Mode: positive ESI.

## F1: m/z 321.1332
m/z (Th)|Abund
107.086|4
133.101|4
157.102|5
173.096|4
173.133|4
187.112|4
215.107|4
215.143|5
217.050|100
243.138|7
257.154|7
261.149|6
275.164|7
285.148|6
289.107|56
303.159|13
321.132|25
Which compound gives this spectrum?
C17H21O6+; most likely C17H20O6 as [M+H]+. No structure assigned. Observed at 462 s.
Peak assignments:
  107.086 C8H11+
  133.101 C10H13+
  157.102 C12H13+
  173.096 C12H13O+
  173.133 C13H17+
  187.112 C13H15O+
  215.107 C14H15O2+
  215.143 C15H19O+
  217.050 C12H9O4+
  243.138 C16H19O2+ (loss of CH2O4)
  289.107 C16H17O5+ (loss of CH4O)
  321.132 C17H21O6+ precursor

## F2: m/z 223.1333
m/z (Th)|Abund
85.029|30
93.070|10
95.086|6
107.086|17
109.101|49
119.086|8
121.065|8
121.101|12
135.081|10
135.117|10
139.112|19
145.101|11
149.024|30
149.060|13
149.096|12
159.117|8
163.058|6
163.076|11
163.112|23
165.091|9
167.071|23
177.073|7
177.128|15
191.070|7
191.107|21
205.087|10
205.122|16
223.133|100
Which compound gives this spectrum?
The ion is C13H19O3+. Observed at 475 s.
Peak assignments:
  85.029 C4H5O2+
  93.070 C7H9+
  95.086 C7H11+
  107.086 C8H11+
  109.101 C8H13+
  119.086 C9H11+
  121.065 C8H9O+
  121.101 C9H13+
  135.081 C9H11O+ (loss of C4H8O2)
  135.117 C10H15+ (loss of C3H4O3)
  139.112 C9H15O+ (loss of C4H4O2)
  145.101 C11H13+ (loss of C2H6O3)
  149.060 C9H9O2+ (loss of C4H10O)
  149.096 C10H13O+ (loss of C3H6O2)
  159.117 C12H15+ (loss of CH2O2 + H2O)
  163.076 C10H11O2+ (loss of C3H8O)
  163.112 C11H15O+ (loss of C2H4O2)
  165.091 C10H13O2+ (loss of C3H6O)
  167.071 C9H11O3+ (loss of C4H8)
  177.128 C12H17O+ (loss of CH2O2)
  191.107 C12H15O2+ (loss of CH4O)
  205.122 C13H17O2+ (loss of H2O)
  223.133 C13H19O3+ precursor

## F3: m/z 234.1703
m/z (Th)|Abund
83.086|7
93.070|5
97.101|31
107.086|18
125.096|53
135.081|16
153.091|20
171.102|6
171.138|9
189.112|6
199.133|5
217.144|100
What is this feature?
The ion is C11H24NO4+. Observed at 483 s.
Peak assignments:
  83.086 C6H11+
  93.070 C7H9+
  97.101 C7H13+
  107.086 C8H11+
  125.096 C8H13O+
  135.081 C9H11O+ (loss of C2H13NO3)
  153.091 C9H13O2+ (loss of C2H11NO2)
  171.102 C9H15O3+ (loss of C2H9NO)
  171.138 C10H19O2+ (loss of CH5NO2)
  189.112 C9H17O4+ (loss of C2H7N)
  199.133 C11H19O3+ (loss of H2O + NH3)
  217.144 C11H21O4+ (loss of NH3)

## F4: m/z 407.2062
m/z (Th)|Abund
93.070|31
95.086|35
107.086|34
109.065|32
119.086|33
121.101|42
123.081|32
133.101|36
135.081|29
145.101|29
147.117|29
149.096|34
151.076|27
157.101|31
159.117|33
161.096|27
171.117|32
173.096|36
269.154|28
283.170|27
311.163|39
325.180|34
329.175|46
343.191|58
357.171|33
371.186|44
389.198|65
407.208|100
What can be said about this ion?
C22H31O7+; most likely C22H30O7 as [M+H]+. No structure assigned. Observed at 480 s.
Peak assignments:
  93.070 C7H9+
  95.086 C7H11+
  107.086 C8H11+
  109.065 C7H9O+
  119.086 C9H11+
  121.101 C9H13+
  123.081 C8H11O+
  133.101 C10H13+
  135.081 C9H11O+
  145.101 C11H13+
  147.117 C11H15+
  149.096 C10H13O+
  151.076 C9H11O2+
  157.101 C12H13+
  159.117 C12H15+
  161.096 C11H13O+
  171.117 C13H15+
  173.096 C12H13O+
  269.154 C18H21O2+
  283.170 C19H23O2+
  325.180 C21H25O3+ (loss of CH6O4)
  329.175 C20H25O4+ (loss of C2H6O3)
  343.191 C21H27O4+ (loss of CH2O2 + H2O)
  357.171 C21H25O5+ (loss of CH6O2)
  371.186 C22H27O5+ (loss of 2 H2O)
  389.198 C22H29O6+ (loss of H2O)
  407.208 C22H31O7+ precursor
Candidates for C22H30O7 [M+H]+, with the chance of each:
  COC1=CC(C)C2CC3OC(O)C(O)C4C(C)=C(OC)C(=O)C(C2(C)C1=O)C34C: 0.08
  Picrasin E, COC1=CC(C)C2CC3OC(=O)CC4(O)C(C)C5OCOC5C(C2(C)C1=O)C34C: 0.06
  COC1=CC(C)C2CC3OC(=O)CC4C(C)(O)C5OCOC5C(C2(C)C1=O)C34C: 0.03
  none of these: 0.83

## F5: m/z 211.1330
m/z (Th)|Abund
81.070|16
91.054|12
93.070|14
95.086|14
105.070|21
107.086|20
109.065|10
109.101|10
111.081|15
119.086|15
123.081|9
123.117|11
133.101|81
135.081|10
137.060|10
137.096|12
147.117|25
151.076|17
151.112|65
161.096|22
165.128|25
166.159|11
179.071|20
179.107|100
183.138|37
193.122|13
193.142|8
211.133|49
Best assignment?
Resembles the [M+H]+ spectrum of Methyl jasmonate (CCC=CCC1C(=O)CCC1CC(=O)OC, m/z 225.1485); the precursor differs by -CH2. Likely C12H18O3, observed as [M+H]+. Reads as one CH2 fewer (demethylated form or lower homolog). The scaffold is a hypothesis. Observed at 448 s.
Peak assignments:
  81.070 C6H9+
  91.054 C7H7+
  93.070 C7H9+
  95.086 C7H11+
  105.070 C8H9+
  107.086 C8H11+
  109.065 C7H9O+
  109.101 C8H13+
  111.081 C7H11O+
  119.086 C9H11+ (loss of C3H8O3)
  123.081 C8H11O+ (loss of C4H8O2)
  123.117 C9H15+ (loss of C3H4O3)
  133.101 C10H13+ (loss of C2H6O3)
  135.081 C9H11O+ (loss of C3H8O2)
  137.060 C8H9O2+ (loss of C4H10O)
  137.096 C9H13O+ (loss of C3H6O2)
  147.117 C11H15+ (loss of CH2O2 + H2O)
  151.076 C9H11O2+ (loss of C3H8O)
  151.112 C10H15O+ (loss of C2H4O2)
  161.096 C11H13O+ (loss of CH6O2)
  165.128 C11H17O+ (loss of CH2O2)
  179.107 C11H15O2+ (loss of CH4O)
  193.122 C12H17O2+ (loss of H2O)
  211.133 C12H19O3+ precursor

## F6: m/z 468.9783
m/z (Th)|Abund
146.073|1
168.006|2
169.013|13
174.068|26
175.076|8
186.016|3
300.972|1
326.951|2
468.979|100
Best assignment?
Unknown. Observed at 494 s.

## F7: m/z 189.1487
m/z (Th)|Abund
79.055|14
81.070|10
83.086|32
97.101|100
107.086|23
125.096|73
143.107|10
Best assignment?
C10H21O3+; most likely C10H20O3 as [M+H]+. No structure assigned. Observed at 437 s.
Peak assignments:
  79.055 C6H7+
  81.070 C6H9+
  83.086 C6H11+
  97.101 C7H13+ (loss of C3H8O3)
  107.086 C8H11+ (loss of C2H10O3)
  125.096 C8H13O+ (loss of C2H8O2)
  143.107 C8H15O2+ (loss of C2H6O)

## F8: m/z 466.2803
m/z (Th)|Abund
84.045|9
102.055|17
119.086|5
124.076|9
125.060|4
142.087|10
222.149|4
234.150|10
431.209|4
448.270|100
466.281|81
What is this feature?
The ion is C25H40NO7+. Observed at 470 s.
Peak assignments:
  84.045 C4H6NO+
  102.055 C4H8NO2+
  119.086 C9H11+
  124.076 C7H10NO+
  125.060 C7H9O2+
  142.087 C7H12NO2+
  222.149 C13H20NO2+
  234.150 C14H20NO2+
  448.270 C25H38NO6+ (loss of H2O)
  466.281 C25H40NO7+ precursor

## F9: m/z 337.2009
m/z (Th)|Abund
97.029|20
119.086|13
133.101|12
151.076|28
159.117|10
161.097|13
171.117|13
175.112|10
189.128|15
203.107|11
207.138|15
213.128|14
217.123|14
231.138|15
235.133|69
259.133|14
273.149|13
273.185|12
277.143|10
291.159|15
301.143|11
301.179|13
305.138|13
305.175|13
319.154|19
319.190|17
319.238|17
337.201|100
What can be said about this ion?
The ion is C19H29O5+. Observed at 470 s.
Peak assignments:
  97.029 C5H5O2+
  119.086 C9H11+
  133.101 C10H13+
  151.076 C9H11O2+
  159.117 C12H15+
  161.097 C11H13O+
  171.117 C13H15+
  175.112 C12H15O+
  189.128 C13H17O+
  203.107 C13H15O2+
  207.138 C13H19O2+
  217.123 C14H17O2+
  231.138 C15H19O2+
  235.133 C14H19O3+
  259.133 C16H19O3+ (loss of C3H10O2)
  273.149 C17H21O3+ (loss of C2H8O2)
  273.185 C18H25O2+ (loss of CH2O2 + H2O)
  277.143 C16H21O4+ (loss of C3H8O)
  291.159 C17H23O4+ (loss of C2H6O)
  301.179 C19H25O3+ (loss of 2 H2O)
  305.175 C18H25O4+ (loss of CH4O)
  319.190 C19H27O4+ (loss of H2O)
  337.201 C19H29O5+ precursor

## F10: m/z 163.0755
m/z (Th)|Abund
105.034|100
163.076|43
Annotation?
The ion is C10H11O2+. Observed at 445 s.
Peak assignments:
  105.034 C7H5O+ (loss of C3H6O)
  163.076 C10H11O2+ precursor

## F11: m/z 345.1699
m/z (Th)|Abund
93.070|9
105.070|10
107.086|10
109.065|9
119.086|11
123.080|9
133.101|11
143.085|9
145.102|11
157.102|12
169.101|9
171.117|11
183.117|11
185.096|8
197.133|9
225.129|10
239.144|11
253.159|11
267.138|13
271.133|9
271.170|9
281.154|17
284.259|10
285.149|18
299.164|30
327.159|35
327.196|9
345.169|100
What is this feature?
The ion is C20H25O5+. Observed at 465 s.
Peak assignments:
  93.070 C7H9+
  105.070 C8H9+
  107.086 C8H11+
  109.065 C7H9O+
  119.086 C9H11+
  123.080 C8H11O+
  133.101 C10H13+
  143.085 C11H11+
  145.102 C11H13+
  157.102 C12H13+
  169.101 C13H13+
  171.117 C13H15+
  183.117 C14H15+
  185.096 C13H13O+
  197.133 C15H17+
  239.144 C17H19O+
  253.159 C18H21O+ (loss of C2H4O4)
  267.138 C18H19O2+ (loss of C2H6O3)
  271.133 C17H19O3+ (loss of C3H6O2)
  271.170 C18H23O2+ (loss of C2H2O3)
  281.154 C19H21O2+ (loss of CH2O2 + H2O)
  285.149 C18H21O3+ (loss of C2H4O2)
  299.164 C19H23O3+ (loss of CH2O2)
  327.159 C20H23O4+ (loss of H2O)
  345.169 C20H25O5+ precursor

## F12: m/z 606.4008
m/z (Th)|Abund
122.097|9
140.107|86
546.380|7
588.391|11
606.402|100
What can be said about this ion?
The ion is C34H56NO8+. Observed at 468 s.
Peak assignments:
  122.097 C8H12N+
  140.107 C8H14NO+
  546.380 C32H52NO6+ (loss of C2H4O2)
  588.391 C34H54NO7+ (loss of H2O)
  606.402 C34H56NO8+ precursor

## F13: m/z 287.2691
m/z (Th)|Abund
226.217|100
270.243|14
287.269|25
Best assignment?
C16H35N2O2+; most likely C16H34N2O2 as [M+H]+. No structure assigned. Observed at 497 s.
Peak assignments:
  226.217 C14H28NO+ (loss of C2H7NO)
  270.243 C16H32NO2+ (loss of NH3)
  287.269 C16H35N2O2+ precursor
Candidates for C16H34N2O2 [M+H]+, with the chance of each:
  N-[2-(2-hydroxyethylamino)ethyl]dodecanamide, CCCCCCCCCCCC(=O)NCCNCCO: 0.46
  none of these: 0.54

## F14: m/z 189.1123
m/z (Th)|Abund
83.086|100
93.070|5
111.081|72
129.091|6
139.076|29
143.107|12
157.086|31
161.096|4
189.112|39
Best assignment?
The ion is C9H17O4+. Observed at 495 s.
Peak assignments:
  83.086 C6H11+
  93.070 C7H9+ (loss of C2H8O4)
  111.081 C7H11O+ (loss of C2H6O3)
  129.091 C7H13O2+ (loss of C2H4O2)
  139.076 C8H11O2+ (loss of CH6O2)
  143.107 C8H15O2+ (loss of CH2O2)
  157.086 C8H13O3+ (loss of CH4O)
  189.112 C9H17O4+ precursor

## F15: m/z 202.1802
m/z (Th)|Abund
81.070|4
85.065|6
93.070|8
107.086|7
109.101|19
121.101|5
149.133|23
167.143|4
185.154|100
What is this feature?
The ion is C11H24NO2+. Observed at 460 s.
Peak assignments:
  81.070 C6H9+
  85.065 C5H9O+
  93.070 C7H9+
  107.086 C8H11+ (loss of C3H13NO2)
  109.101 C8H13+ (loss of C3H11NO2)
  121.101 C9H13+ (loss of C2H11NO2)
  149.133 C11H17+ (loss of 2 H2O + NH3)
  167.143 C11H19O+ (loss of H2O + NH3)
  185.154 C11H21O2+ (loss of NH3)

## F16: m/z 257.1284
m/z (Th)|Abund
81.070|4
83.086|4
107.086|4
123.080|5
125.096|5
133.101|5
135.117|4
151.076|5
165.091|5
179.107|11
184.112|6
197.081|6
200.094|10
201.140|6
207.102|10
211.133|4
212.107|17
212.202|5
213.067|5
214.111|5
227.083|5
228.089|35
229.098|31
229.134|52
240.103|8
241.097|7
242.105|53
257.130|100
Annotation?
The ion is C15H17N2O2+. Observed at 442 s.
Peak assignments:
  81.070 C6H9+
  83.086 C6H11+
  107.086 C8H11+
  123.080 C8H11O+
  125.096 C8H13O+
  133.101 C10H13+
  151.076 C9H11O2+
  165.091 C10H13O2+ (loss of C5H4N2)
  179.107 C11H15O2+ (loss of C4H2N2)
  184.112 C13H14N+ (loss of C2H3NO2)
  200.094 C12H12N2O+•
  212.107 C14H14NO+ (loss of CH3NO)
  213.067 C12H9N2O2+ (loss of C3H8)
  227.083 C13H11N2O2+ (loss of C2H6)
  228.089 C13H12N2O2+•
  229.134 C14H17N2O+ (loss of CO)
  240.103 C15H14NO2+ (loss of NH3)
  241.097 C14H13N2O2+ (loss of CH4)
  242.105 C14H14N2O2+•
  257.130 C15H17N2O2+ precursor

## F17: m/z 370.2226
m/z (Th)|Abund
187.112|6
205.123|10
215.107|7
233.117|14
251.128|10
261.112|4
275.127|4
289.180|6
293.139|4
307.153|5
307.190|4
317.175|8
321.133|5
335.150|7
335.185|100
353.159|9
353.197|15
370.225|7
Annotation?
C19H32NO6+; most likely C19H28O6 as [M+NH4]+. No structure assigned. Observed at 449 s.
Peak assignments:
  187.112 C13H15O+
  205.123 C13H17O2+
  251.128 C14H19O4+
  289.180 C18H25O3+ (loss of CH7NO3)
  293.139 C16H21O5+ (loss of C3H11NO)
  307.153 C17H23O5+ (loss of C2H9NO)
  307.190 C18H27O4+ (loss of CH5NO2)
  317.175 C19H25O4+ (loss of 2 H2O + NH3)
  335.185 C19H27O5+ (loss of H2O + NH3)
  353.197 C19H29O6+ (loss of NH3)
  370.225 C19H32NO6+ precursor

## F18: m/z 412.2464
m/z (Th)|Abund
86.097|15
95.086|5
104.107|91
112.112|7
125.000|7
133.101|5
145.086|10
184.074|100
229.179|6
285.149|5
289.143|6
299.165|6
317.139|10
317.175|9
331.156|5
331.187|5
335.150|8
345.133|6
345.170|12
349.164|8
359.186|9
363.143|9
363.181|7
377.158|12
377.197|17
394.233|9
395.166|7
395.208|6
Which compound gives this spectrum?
Level 3: LPC 10:0 | C18H38NO7P | [M+H]+. Observed at 454 s.
Peak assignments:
  86.097 C5H12N+
  95.086 C7H11+
  104.107 C5H14NO+
  112.112 C7H14N+
  125.000 C2H6O4P+
  133.101 C10H13+
  145.086 C7H13O3+
  184.074 C5H15NO4P+
  229.179 C13H25O3+

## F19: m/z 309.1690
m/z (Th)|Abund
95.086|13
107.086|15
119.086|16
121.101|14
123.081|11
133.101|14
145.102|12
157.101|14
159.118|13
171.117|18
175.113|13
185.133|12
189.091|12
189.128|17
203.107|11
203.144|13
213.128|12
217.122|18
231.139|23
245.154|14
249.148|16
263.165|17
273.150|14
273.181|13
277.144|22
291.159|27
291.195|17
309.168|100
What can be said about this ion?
Best ion formula, uncertain: C17H25O5+. Observed at 497 s.
Peak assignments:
  95.086 C7H11+
  107.086 C8H11+
  119.086 C9H11+
  121.101 C9H13+
  123.081 C8H11O+
  133.101 C10H13+
  145.102 C11H13+
  157.101 C12H13+
  159.118 C12H15+
  171.117 C13H15+
  175.113 C12H15O+
  185.133 C14H17+
  189.091 C12H13O2+
  189.128 C13H17O+
  203.107 C13H15O2+
  203.144 C14H19O+
  213.128 C15H17O+ (loss of C2H8O4)
  217.122 C14H17O2+ (loss of C3H8O3)
  231.139 C15H19O2+ (loss of C2H6O3)
  245.154 C16H21O2+ (loss of CH2O2 + H2O)
  249.148 C15H21O3+ (loss of C2H4O2)
  263.165 C16H23O3+ (loss of CH2O2)
  273.150 C17H21O3+ (loss of 2 H2O)
  277.144 C16H21O4+ (loss of CH4O)
  291.159 C17H23O4+ (loss of H2O)
  309.168 C17H25O5+ precursor

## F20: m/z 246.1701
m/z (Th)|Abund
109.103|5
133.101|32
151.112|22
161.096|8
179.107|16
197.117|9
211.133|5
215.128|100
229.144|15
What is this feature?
The ion is C12H24NO4+. Observed at 481 s.
Peak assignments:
  133.101 C10H13+
  151.112 C10H15O+ (loss of C2H9NO3)
  161.096 C11H13O+ (loss of CH11NO3)
  179.107 C11H15O2+ (loss of CH9NO2)
  197.117 C11H17O3+ (loss of CH7NO)
  211.133 C12H19O3+ (loss of H2O + NH3)
  215.128 C11H19O4+ (loss of CH5N)
  229.144 C12H21O4+ (loss of NH3)

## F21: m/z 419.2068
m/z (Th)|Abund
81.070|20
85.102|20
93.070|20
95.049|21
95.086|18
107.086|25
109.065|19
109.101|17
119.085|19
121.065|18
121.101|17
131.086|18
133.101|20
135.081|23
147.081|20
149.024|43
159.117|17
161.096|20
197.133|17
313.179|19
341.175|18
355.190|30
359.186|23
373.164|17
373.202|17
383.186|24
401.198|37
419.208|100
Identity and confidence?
The ion is C23H31O7+. Observed at 456 s.
Peak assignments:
  81.070 C6H9+
  85.102 C6H13+
  93.070 C7H9+
  95.049 C6H7O+
  95.086 C7H11+
  107.086 C8H11+
  109.065 C7H9O+
  109.101 C8H13+
  119.085 C9H11+
  121.065 C8H9O+
  121.101 C9H13+
  131.086 C10H11+
  133.101 C10H13+
  135.081 C9H11O+
  147.081 C10H11O+
  149.024 C8H5O3+
  159.117 C12H15+
  161.096 C11H13O+
  197.133 C15H17+
  313.179 C20H25O3+
  341.175 C21H25O4+ (loss of C2H6O3)
  355.190 C22H27O4+ (loss of CH2O2 + H2O)
  359.186 C21H27O5+ (loss of C2H4O2)
  373.164 C21H25O6+ (loss of C2H6O)
  373.202 C22H29O5+ (loss of CH2O2)
  383.186 C23H27O5+ (loss of 2 H2O)
  419.208 C23H31O7+ precursor

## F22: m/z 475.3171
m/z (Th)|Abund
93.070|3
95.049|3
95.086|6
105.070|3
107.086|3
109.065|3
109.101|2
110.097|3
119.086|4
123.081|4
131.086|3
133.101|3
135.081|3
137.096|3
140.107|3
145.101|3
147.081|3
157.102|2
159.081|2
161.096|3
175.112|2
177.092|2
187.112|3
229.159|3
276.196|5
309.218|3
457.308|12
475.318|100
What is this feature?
The ion is C27H43N2O5+. Observed at 440 s.
Peak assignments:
  93.070 C7H9+
  95.049 C6H7O+
  95.086 C7H11+
  105.070 C8H9+
  107.086 C8H11+
  109.065 C7H9O+
  109.101 C8H13+
  110.097 C7H12N+
  119.086 C9H11+
  123.081 C8H11O+
  131.086 C10H11+
  133.101 C10H13+
  135.081 C9H11O+
  137.096 C9H13O+
  140.107 C8H14NO+
  145.101 C11H13+
  147.081 C10H11O+
  157.102 C12H13+
  159.081 C11H11O+
  161.096 C11H13O+
  175.112 C12H15O+
  177.092 C11H13O2+
  187.112 C13H15O+
  229.159 C16H21O+
  276.196 C17H26NO2+
  309.218 C17H29N2O3+
  457.308 C27H41N2O4+ (loss of H2O)
  475.318 C27H43N2O5+ precursor

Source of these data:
Source given for the study: environmental samples
Mass spectrometer: Q-Exactive
Preparation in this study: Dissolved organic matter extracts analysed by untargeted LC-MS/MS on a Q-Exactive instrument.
Sample: method: Q-Exactive LC-MS/MS; material: seawater dissolved organic matter extract
Title: DOM Scripps Pier - 02162016
